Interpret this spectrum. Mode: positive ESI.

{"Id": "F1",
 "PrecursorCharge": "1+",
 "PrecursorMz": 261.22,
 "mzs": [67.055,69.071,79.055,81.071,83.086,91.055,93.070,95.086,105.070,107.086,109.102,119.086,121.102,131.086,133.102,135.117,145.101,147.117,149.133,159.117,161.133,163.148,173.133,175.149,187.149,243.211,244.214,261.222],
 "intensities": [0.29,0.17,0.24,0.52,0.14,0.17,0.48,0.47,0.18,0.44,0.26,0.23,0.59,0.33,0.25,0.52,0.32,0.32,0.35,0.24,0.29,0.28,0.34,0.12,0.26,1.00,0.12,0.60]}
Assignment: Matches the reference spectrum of FA 18:3: C18H30O2, ion [M+H-H2O]+. Compound class: fatty acid. Elutes at 6.9 min.
Peak formulas, by exact mass: 261.222: C18H29O+ precursor | 243.211: C18H27+ | 187.149: C14H19+ | 175.149: C13H19+ | 173.133: C13H17+ | 163.148: C12H19+ | 161.133: C12H17+ | 159.117: C12H15+ | 149.133: C11H17+ | 147.117: C11H15+ | 145.101: C11H13+ | 135.117: C10H15+ | 133.102: C10H13+ | 131.086: C10H11+ | 119.086: C9H11+ | 109.102: C8H13+ | 107.086: C8H11+ | 105.070: C8H9+ | 95.086: C7H11+ | 93.070: C7H9+ | 91.055: C7H7+ | 83.086: C6H11+ | 81.071: C6H9+ | 79.055: C6H7+ | 69.071: C5H9+ | 67.055: C5H7+

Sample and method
Organism or sample type: Euphorbiaceae
Instrument: Q-Exactive Plus
Preparation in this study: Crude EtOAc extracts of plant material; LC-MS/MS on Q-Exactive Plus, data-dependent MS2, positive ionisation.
Material: plant crude extract
Method: Q-Exactive Plus, ddMS2, positive mode
Setting: New Caledonia
Extract: ethyl acetate
Project: New Caledonian Euphorbiaceae part2
